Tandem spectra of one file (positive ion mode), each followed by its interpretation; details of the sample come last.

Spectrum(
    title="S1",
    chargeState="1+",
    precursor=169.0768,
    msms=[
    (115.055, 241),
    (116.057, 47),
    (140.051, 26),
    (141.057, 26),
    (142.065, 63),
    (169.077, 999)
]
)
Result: Ion C11H9N2+, likely [M+H]+ of C11H8N2; structure open. Likely class: Indoles and derivatives. Estimated probability 0.92. Retention 201 s.
Annotated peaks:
- 115.055: C9H7+ (C2H2N2 lost)
- 140.051: C10H6N+ (CH3N lost)
- 142.065: C10H8N+ (HCN lost)
- 169.077: C11H9N2+ precursor

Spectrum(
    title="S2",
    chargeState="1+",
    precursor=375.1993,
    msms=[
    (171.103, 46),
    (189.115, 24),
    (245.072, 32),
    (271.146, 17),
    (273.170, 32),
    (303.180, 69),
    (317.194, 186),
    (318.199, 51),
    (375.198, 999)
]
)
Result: Ion C16H32NaO8+, likely [M+Na]+ of C16H32O8; structure open. Likely class: Carboxylic acids and derivatives. Estimated probability 0.92. Retention 250 s.
Chance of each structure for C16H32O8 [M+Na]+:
- CCCCOCCOCCOCCOCCOCCOCC(=O)O (50%)
- CCCOCCOCCOCCOCCOCCOCCC(=O)O (4%)
- something else (46%)
Annotated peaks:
- 171.103: C9H15O3+
- 375.198: C16H32NaO8+ precursor

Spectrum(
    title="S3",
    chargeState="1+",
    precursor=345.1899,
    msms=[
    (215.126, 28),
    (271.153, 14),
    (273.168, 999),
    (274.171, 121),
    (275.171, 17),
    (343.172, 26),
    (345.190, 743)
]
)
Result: Ion C15H30NaO7+, likely [M+Na]+ of C15H30O7; structure open. Estimated probability 0.98. Retention 260 s.
Chance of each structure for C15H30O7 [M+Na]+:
- CC(O)COC(C)COC(C)COC(C)COCCC(=O)O (22%)
- CC(O)COC(C)COC(C)COC(C)COC(C)C(=O)O (in silico) (12%)
- CCCCOCCOCCOCCOCCOCCC(=O)O (7%)
- something else (59%)

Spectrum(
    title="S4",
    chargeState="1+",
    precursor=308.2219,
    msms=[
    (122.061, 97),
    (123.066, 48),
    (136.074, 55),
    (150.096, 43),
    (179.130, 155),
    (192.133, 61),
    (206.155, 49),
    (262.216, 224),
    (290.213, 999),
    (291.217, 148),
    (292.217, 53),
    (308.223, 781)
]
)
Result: Ion C18H30NO3+, likely [M+H]+ of C18H29NO3; structure open. Likely class: Pyridines and derivatives. Estimated probability 1.00. Retention 297 s.
Annotated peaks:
- 122.061: C7H8NO+
- 136.074: C8H10NO+
- 206.155: C13H20NO+
- 262.216: C17H28NO+ (CH2O2 lost)
- 290.213: C18H28NO2+ (H2O lost)
- 308.223: C18H30NO3+ precursor

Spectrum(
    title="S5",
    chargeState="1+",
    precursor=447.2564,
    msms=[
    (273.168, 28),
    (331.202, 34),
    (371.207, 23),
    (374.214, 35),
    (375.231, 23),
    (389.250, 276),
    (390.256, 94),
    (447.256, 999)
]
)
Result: Ion C20H40NaO9+, likely [M+Na]+ of C20H40O9; structure open. Likely class: Carboxylic acids and derivatives. Estimated probability 0.99. Retention 299 s.
Chance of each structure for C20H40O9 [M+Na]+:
- CC(O)COC(C)COC(C)COC(C)COC(C)COC(C)COCC(=O)O (in silico) (13%)
- CC(CO)OCC(C)OCC(C)OCC(C)OCC(C)OCC(C)OCC(=O)O (in silico) (5%)
- O=C(O)COCCCOCCCOCCCOCCCOCCCOCCCO (in silico) (3%)
- something else (79%)
Annotated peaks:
- 375.231: C17H36NaO7+ (C3H4O2 lost)
- 447.256: C20H40NaO9+ precursor

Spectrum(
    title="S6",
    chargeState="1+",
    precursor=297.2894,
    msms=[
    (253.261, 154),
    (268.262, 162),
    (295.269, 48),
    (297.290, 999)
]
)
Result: Ion formula C18H37N2O+; adduct and structure open. Estimated probability 0.92. Retention 415 s.
Annotated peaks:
- 253.261: C16H33N2+ (C2H4O lost)
- 268.262: C17H34NO+ (CH3N lost)
- 297.290: C18H37N2O+ precursor

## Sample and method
Study organism: Homo sapiens
Mass spectrometer: maXis
This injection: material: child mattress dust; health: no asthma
Project: Mattress Dust
Repository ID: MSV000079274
